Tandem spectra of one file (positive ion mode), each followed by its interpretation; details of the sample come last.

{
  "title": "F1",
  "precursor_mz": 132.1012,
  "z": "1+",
  "ms2": {"55.934": 59,"55.945": 51,"69.069": [139, "C5H9+"],"86.005": 45,"86.096": [999, "C5H12N+"],"117.056": 78,"130.064": 68}
}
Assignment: Likely formula C6H13NO2 ([M+H]+, ion C6H14NO2+). Likely class: Carboxylic acids and derivatives. Estimated probability 1.00. Eluted at 5.5 min.
Ranked candidates for C6H13NO2 [M+H]+: Isoleucine, CCC(C)C(N)C(=O)O (0.27) | Leucine, CC(C)CC(N)C(=O)O (0.05) | none of these (0.68)

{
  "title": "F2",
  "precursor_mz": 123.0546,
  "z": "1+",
  "ms2": {"53.038": [88, "C4H5+"],"67.054": 42,"72.936": 46,"78.033": [55, "C5H4N+"],"80.049": [903, "C5H6N+"],"95.048": 55,"96.044": [241, "C5H6NO+"],"123.054": [999, "precursor"]}
}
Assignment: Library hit: Nicotinamide; C6H6N2O; [M+H]+; NC(=O)c1cccnc1. Compound class: Organoheterocyclic compounds > Pyridines and derivatives. Eluted at 5.6 min.

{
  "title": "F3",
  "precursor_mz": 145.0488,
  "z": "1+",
  "ms2": {"53.038": [381, "C4H5+"],"55.017": [295, "C3H3O+"],"56.964": 424,"57.033": [188, "C3H5O+"],"69.033": [82, "C4H5O+"],"71.012": [87, "C3H3O2+"],"71.049": [568, "C4H7O+"],"81.033": [182, "C5H5O+"],"83.012": [325, "C4H3O2+"],"84.959": 706,"85.028": [152, "C4H5O2+"],"99.043": [999, "C5H7O2+"],"101.023": [77, "C4H5O3+"],"102.969": 144,"116.965": 75,"117.069": 77,"127.038": [149, "C6H7O3+"],"130.981": 166}
}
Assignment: Ion formula C6H9O4+; adduct and structure open. Estimated probability 0.99. Eluted at 5.5 min.

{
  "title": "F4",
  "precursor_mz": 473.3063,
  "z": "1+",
  "ms2": {"72.080": [216, "C4H10N+"],"84.080": [200, "C5H10N+"],"86.096": [999, "C5H12N+"],"87.099": 270,"129.101": [320, "C6H13N2O+"],"130.085": [187, "C6H12NO2+"],"130.105": 140,"147.112": [486, "C6H15N2O2+"],"148.115": 151,"183.112": [163, "C9H15N2O2+"],"186.123": [195, "C8H16N3O2+"],"228.133": [754, "C10H18N3O3+"],"229.136": 688,"246.180": [350, "C11H24N3O3+"],"247.183": 373,"328.205": 152,"344.199": 134,"361.227": 215}
}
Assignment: Likely formula C21H40N6O6 ([M+H]+, ion C21H41N6O6+). Likely class: Polypeptides. Estimated probability 0.99. Eluted at 5.5 min.
Ranked candidates for C21H40N6O6 [M+H]+: CC(C)CC(N)C(=O)NC(CC(N)=O)C(=O)NC(C(=O)NC(CCCCN)C(=O)O)C(C)C (in silico) (0.05) | CCC(C)C(N)C(=O)NC(CC(N)=O)C(=O)NC(C(=O)NC(CCCCN)C(=O)O)C(C)C (in silico) (0.05) | none of these (0.90)

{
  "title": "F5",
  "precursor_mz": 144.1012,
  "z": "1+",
  "ms2": {"53.038": [60, "C4H5+"],"55.054": [180, "C4H7+"],"56.049": [332, "C3H6N+"],"69.069": [397, "C5H9+"],"70.065": [631, "C4H8N+"],"81.033": [71, "C5H5O+"],"84.044": [252, "C4H6NO+"],"84.959": 113,"86.096": [77, "C5H12N+"],"88.039": [357, "C3H6NO2+"],"96.044": [161, "C5H6NO+"],"98.059": [999, "C5H8NO+"],"98.096": [545, "C6H12N+"],"115.054": 80,"116.106": [79, "C6H14NO+"],"126.054": 193,"129.995": 133,"144.101": [154, "precursor"]}
}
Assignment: Ion formula C7H14NO2+; adduct and structure open. Estimated probability 0.99. Eluted at 5.6 min.

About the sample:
Organism or sample type: Homo sapiens
Acquired on: Orbitrap Fusion Lumos
Method: C18 HSS T3, positive mode
Material: plasma (NIST RM 8231 suite)
Extract: cold ethanol protein precipitation
Group: suite 3 material A
Title: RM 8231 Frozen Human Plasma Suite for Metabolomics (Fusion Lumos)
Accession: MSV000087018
